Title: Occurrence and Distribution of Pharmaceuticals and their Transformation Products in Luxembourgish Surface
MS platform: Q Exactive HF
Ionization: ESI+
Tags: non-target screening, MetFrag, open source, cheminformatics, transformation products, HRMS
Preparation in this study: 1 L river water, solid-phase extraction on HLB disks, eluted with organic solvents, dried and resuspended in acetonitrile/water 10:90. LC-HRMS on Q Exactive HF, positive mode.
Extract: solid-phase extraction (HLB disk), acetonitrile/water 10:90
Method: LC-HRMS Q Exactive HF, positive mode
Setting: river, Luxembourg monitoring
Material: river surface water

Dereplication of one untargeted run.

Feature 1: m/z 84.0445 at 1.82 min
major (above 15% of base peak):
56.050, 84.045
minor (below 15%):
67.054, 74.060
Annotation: C4H6NO+; most likely C4H5NO as [M+H]+. No structure assigned.
Peak formulas, by exact mass: m/z 56.050 C3H6N+ loss of CO; m/z 84.045 C4H6NO+ precursor
Candidates for C4H5NO [M+H]+, with the chance of each: 3-methylideneazetidin-2-one, C=C1CNC1=O (10%); allyl isocyanate, C=CCN=C=O (4%); 3-ethenylaziridin-2-one, C=CC1NC1=O (4%); other (82%)

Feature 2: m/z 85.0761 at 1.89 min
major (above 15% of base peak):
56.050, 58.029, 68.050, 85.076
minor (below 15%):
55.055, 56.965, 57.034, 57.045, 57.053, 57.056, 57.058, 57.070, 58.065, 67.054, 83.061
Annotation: C4H9N2+; most likely C4H8N2 as [M+H]+. No structure assigned.
Peak formulas, by exact mass: m/z 56.050 C3H6N+ loss of CH3N; m/z 57.045 C2H5N2+ loss of C2H4; m/z 58.065 C3H8N+ loss of HCN; m/z 68.050 C4H6N+ loss of NH3; m/z 85.076 C4H9N2+ precursor

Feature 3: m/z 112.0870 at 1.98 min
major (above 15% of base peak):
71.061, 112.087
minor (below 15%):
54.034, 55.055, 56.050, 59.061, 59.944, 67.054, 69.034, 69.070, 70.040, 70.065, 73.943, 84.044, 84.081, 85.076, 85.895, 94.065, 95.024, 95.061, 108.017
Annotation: Ion formula C5H10N3+; adduct and structure open.
Peak formulas, by exact mass: m/z 54.034 C3H4N+ loss of C2H6N2; m/z 56.050 C3H6N+ loss of C2H4N2; m/z 59.061 C2H7N2+ loss of C3H3N; m/z 70.065 C4H8N+ loss of CH2N2; m/z 71.061 C3H7N2+ loss of C2H3N; m/z 85.076 C4H9N2+ loss of HCN; m/z 95.061 C5H7N2+ loss of NH3; m/z 112.087 C5H10N3+ precursor

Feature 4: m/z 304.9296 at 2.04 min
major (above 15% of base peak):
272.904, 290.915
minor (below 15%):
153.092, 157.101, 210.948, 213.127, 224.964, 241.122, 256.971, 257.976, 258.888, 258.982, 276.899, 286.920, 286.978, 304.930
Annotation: C8H9Cl3O4P+; most likely C8H8Cl3O4P as [M+H]+. No structure assigned.
Peak formulas, by exact mass: m/z 258.888 C6H3Cl3O3P+ loss of C2H6O; m/z 272.904 C7H5Cl3O3P+ loss of CH4O; m/z 276.899 C6H5Cl3O4P+ loss of C2H4; m/z 286.920 C8H7Cl3O3P+ loss of H2O; m/z 290.915 C7H7Cl3O4P+ loss of CH2; m/z 304.930 C8H9Cl3O4P+ precursor
Candidates for C8H8Cl3O4P [M+H]+, with the chance of each: dimethyl (2,4,5-trichlorophenyl) phosphate, COP(=O)(OC)Oc1cc(Cl)c(Cl)cc1Cl (12%); other (88%)

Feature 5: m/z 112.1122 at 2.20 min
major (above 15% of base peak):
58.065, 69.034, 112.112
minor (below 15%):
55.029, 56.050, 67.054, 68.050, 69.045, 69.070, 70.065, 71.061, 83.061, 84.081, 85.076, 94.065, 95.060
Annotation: Ion formula C7H14N+; adduct and structure open.
Peak formulas, by exact mass: m/z 58.065 C3H8N+ loss of C4H6; m/z 68.050 C4H6N+ loss of C3H8; m/z 84.081 C5H10N+ loss of C2H4; m/z 112.112 C7H14N+ precursor
Candidates for C7H14N [M]+, with the chance of each: 1,1-dimethyl-3,6-dihydro-2H-pyridin-1-ium, C[N+]1(C)CC=CCC1 (41%); C=CC1CC[N+]1(C)C (in silico) (3%); other (56%)

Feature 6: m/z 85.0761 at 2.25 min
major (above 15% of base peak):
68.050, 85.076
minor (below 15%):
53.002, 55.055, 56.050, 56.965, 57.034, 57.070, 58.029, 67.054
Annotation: C4H9N2+; most likely C4H8N2 as [M+H]+. No structure assigned.
Peak formulas, by exact mass: m/z 56.050 C3H6N+ loss of CH3N; m/z 68.050 C4H6N+ loss of NH3; m/z 85.076 C4H9N2+ precursor

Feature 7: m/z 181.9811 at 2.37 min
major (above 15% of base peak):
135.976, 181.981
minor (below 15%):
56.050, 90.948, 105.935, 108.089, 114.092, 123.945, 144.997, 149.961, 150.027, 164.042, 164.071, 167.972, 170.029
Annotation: C4H9BrNO2+; most likely C4H8BrNO2 as [M+H]+. No structure assigned. Class: Carboxylic acids and derivatives.
Peak formulas, by exact mass: m/z 56.050 C3H6N+; m/z 135.976 C3H7BrN+ loss of CH2O2; m/z 181.981 C4H9BrNO2+ precursor

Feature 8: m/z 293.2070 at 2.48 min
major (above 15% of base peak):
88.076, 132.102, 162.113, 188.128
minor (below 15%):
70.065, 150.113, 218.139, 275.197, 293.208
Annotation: Best formula C13H28N2O5 as [M+H]+; not identified further.
Peak formulas, by exact mass: m/z 88.076 C4H10NO+; m/z 132.102 C6H14NO2+; m/z 150.113 C6H16NO3+; m/z 162.113 C7H16NO3+; m/z 188.128 C9H18NO3+; m/z 293.208 C13H29N2O5+ precursor

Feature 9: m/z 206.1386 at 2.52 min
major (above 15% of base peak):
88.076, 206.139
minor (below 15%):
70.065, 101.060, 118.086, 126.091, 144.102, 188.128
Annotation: Ion formula C9H20NO4+; adduct and structure open.
Peak formulas, by exact mass: m/z 70.065 C4H8N+; m/z 88.076 C4H10NO+; m/z 101.060 C5H9O2+; m/z 126.091 C7H12NO+ loss of C2H8O3; m/z 206.139 C9H20NO4+ precursor

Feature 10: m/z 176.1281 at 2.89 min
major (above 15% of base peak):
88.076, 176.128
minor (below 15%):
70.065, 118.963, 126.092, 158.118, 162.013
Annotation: C8H18NO3+; most likely C8H17NO3 as [M+H]+. No structure assigned. Class: Carboxylic acids and derivatives.
Peak formulas, by exact mass: m/z 70.065 C4H8N+; m/z 88.076 C4H10NO+ loss of C4H8O2; m/z 126.092 C7H12NO+ loss of CH6O2; m/z 158.118 C8H16NO2+ loss of H2O; m/z 176.128 C8H18NO3+ precursor
Candidates for C8H17NO3 [M+H]+, with the chance of each: methyl 3-(2-hydroxypropylamino)-2-methylpropanoate, COC(=O)C(C)CNCC(C)O (11%); other (89%)

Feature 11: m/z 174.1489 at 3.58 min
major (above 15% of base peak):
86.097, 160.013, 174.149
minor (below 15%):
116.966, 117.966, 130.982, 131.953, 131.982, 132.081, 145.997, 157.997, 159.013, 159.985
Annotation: C9H20NO2+; most likely C9H19NO2 as [M+H]+. No structure assigned.
Peak formulas, by exact mass: m/z 86.097 C5H12N+ loss of C4H8O2; m/z 174.149 C9H20NO2+ precursor

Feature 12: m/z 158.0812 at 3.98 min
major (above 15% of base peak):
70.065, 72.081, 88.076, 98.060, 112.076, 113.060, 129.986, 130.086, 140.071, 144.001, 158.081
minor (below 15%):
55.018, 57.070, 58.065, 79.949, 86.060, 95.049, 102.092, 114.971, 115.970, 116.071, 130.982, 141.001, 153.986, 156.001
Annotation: C7H12NO3+; most likely C7H11NO3 as [M+H]+. No structure assigned.
Peak formulas, by exact mass: m/z 58.065 C3H8N+; m/z 70.065 C4H8N+ loss of C3H4O3; m/z 72.081 C4H10N+ loss of C3H2O3; m/z 86.060 C4H8NO+ loss of C3H4O2; m/z 88.076 C4H10NO+ loss of C3H2O2; m/z 98.060 C5H8NO+ loss of C2H4O2; m/z 102.092 C5H12NO+ loss of C2O2; m/z 112.076 C6H10NO+ loss of CH2O2; m/z 113.060 C6H9O2+ loss of CH3NO; m/z 130.086 C6H12NO2+ loss of CO; m/z 140.071 C7H10NO2+ loss of H2O; m/z 158.081 C7H12NO3+ precursor

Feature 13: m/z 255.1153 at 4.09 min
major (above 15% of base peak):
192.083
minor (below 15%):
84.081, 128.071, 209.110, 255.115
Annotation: C9H17F2N2O4+; most likely C9H16F2N2O4 as [M+H]+. No structure assigned. Class: Carboxylic acids and derivatives.
Peak formulas, by exact mass: m/z 192.083 C8H12F2NO2+ loss of CH5NO2; m/z 209.110 C8H15F2N2O2+ loss of CH2O2; m/z 255.115 C9H17F2N2O4+ precursor
Candidates for C9H16F2N2O4 [M+H]+, with the chance of each: NC(CCCCNCC(F)(F)C(=O)O)C(=O)O (in silico) (12%); NC(CCCCC(N)(C(=O)O)C(F)F)C(=O)O (in silico) (4%); other (84%)

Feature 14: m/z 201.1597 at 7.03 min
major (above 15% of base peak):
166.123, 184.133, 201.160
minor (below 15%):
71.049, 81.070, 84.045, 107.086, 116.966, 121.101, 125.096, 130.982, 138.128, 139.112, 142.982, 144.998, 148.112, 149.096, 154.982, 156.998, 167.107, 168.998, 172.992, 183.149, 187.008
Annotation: Ion formula C10H21N2O2+; adduct and structure open.
Peak formulas, by exact mass: m/z 125.096 C8H13O+ loss of C2H8N2O; m/z 139.112 C9H15O+ loss of CH6N2O; m/z 166.123 C10H16NO+ loss of H2O + NH3; m/z 183.149 C10H19N2O+ loss of H2O; m/z 184.133 C10H18NO2+ loss of NH3; m/z 201.160 C10H21N2O2+ precursor

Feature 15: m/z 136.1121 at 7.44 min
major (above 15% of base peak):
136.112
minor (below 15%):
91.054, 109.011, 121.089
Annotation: Ion formula C9H14N+; adduct and structure open.
Peak formulas, by exact mass: m/z 91.054 C7H7+ loss of C2H7N; m/z 121.089 C8H11N+•; m/z 136.112 C9H14N+ precursor

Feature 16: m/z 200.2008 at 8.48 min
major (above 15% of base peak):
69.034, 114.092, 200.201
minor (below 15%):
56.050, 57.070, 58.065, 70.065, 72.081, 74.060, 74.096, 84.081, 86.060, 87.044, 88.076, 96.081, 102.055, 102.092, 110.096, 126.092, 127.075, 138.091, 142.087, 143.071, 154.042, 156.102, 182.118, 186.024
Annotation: C12H26NO+; most likely C12H25NO as [M+H]+. No structure assigned.
Peak formulas, by exact mass: m/z 56.050 C3H6N+; m/z 57.070 C4H9+; m/z 58.065 C3H8N+; m/z 69.034 C4H5O+; m/z 70.065 C4H8N+; m/z 72.081 C4H10N+; m/z 74.060 C3H8NO+; m/z 74.096 C4H12N+; m/z 84.081 C5H10N+; m/z 86.060 C4H8NO+; m/z 88.076 C4H10NO+; m/z 96.081 C6H10N+; m/z 102.092 C5H12NO+ loss of C7H14; m/z 110.096 C7H12N+ loss of C5H14O; m/z 114.092 C6H12NO+ loss of C6H14; m/z 200.201 C12H26NO+ precursor

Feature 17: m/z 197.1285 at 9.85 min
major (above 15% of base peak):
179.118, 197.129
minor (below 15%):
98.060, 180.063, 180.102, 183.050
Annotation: C10H17N2O2+; most likely C10H16N2O2 as [M+H]+. No structure assigned.
Peak formulas, by exact mass: m/z 179.118 C10H15N2O+ loss of H2O; m/z 197.129 C10H17N2O2+ precursor
Candidates, with the chance of each: Dethiobiotin, CC1NC(=O)NC1CCCCCC(=O)O as [M+H-H2O]+ (7%); 3-(2-oxopyrrolidin-1-yl)azepan-2-one, O=C1NCCCCC1N1CCCC1=O as [M+H]+ (4%); other (89%)

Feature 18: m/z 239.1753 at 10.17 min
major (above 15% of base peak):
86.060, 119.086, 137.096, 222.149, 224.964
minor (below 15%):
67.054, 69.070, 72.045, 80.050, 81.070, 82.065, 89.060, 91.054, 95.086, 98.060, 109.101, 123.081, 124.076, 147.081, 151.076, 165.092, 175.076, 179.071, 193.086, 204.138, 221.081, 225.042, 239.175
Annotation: C13H23N2O2+; most likely C13H19NO2 as [M+NH4]+. No structure assigned.
Peak formulas, by exact mass: m/z 86.060 C4H8NO+; m/z 95.086 C7H11+; m/z 98.060 C5H8NO+; m/z 109.101 C8H13+; m/z 119.086 C9H11+; m/z 124.076 C7H10NO+; m/z 137.096 C9H13O+; m/z 204.138 C13H18NO+ loss of H2O + NH3; m/z 222.149 C13H20NO2+ loss of NH3; m/z 239.175 C13H23N2O2+ precursor

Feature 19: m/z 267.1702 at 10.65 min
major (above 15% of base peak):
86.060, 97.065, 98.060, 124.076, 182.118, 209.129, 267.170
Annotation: C14H23N2O3+; most likely C14H22N2O3 as [M+H]+. No structure assigned.
Peak formulas, by exact mass: m/z 86.060 C4H8NO+; m/z 97.065 C6H9O+; m/z 98.060 C5H8NO+; m/z 124.076 C7H10NO+; m/z 182.118 C10H16NO2+ loss of C4H7NO; m/z 209.129 C11H17N2O2+ loss of C3H6O; m/z 267.170 C14H23N2O3+ precursor

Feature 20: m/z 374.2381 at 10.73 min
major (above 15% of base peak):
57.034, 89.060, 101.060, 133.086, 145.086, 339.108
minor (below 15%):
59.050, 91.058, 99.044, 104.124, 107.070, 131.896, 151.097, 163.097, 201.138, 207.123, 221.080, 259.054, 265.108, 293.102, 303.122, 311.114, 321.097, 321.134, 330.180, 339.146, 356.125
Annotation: C15H36NO9+; most likely C15H32O9 as [M+NH4]+. No structure assigned. Class: Glycerolipids.
Peak formulas, by exact mass: m/z 57.034 C3H5O+; m/z 59.050 C3H7O+; m/z 89.060 C4H9O2+; m/z 99.044 C5H7O2+; m/z 101.060 C5H9O2+; m/z 107.070 C4H11O3+; m/z 133.086 C6H13O3+; m/z 145.086 C7H13O3+; m/z 151.097 C6H15O4+; m/z 163.097 C7H15O4+
Candidates for C15H32O9 [M+NH4]+, with the chance of each: 1,3-bis[2-[2-(2-hydroxyethoxy)ethoxy]ethoxy]propan-2-ol, OCCOCCOCCOCC(O)COCCOCCOCCO (32%); OCCOCCOCC(COCCOCCO)OCCOCCO (7%); OCCOCCOCCOCCOCCOCCOCC(O)CO (4%); other (57%)

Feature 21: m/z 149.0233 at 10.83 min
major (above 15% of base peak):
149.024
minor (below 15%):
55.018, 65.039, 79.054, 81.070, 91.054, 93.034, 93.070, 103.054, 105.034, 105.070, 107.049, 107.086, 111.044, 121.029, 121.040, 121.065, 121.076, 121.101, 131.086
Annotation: Ion formula C8H5O3+; adduct and structure open.
Peak formulas, by exact mass: m/z 65.039 C5H5+ loss of C3O3; m/z 93.034 C6H5O+ loss of C2O2; m/z 105.034 C7H5O+ loss of CO2; m/z 121.029 C7H5O2+ loss of CO; m/z 149.024 C8H5O3+ precursor

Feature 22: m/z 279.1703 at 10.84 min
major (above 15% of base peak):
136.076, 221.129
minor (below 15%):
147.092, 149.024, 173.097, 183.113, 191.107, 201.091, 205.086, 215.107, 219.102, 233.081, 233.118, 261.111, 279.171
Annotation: C15H23N2O3+; most likely C15H22N2O3 as [M+H]+. No structure assigned.
Peak formulas, by exact mass: m/z 136.076 C8H10NO+; m/z 149.024 C8H5O3+; m/z 221.129 C12H17N2O2+ loss of C3H6O; m/z 233.118 C14H17O3+ loss of CH6N2; m/z 279.171 C15H23N2O3+ precursor
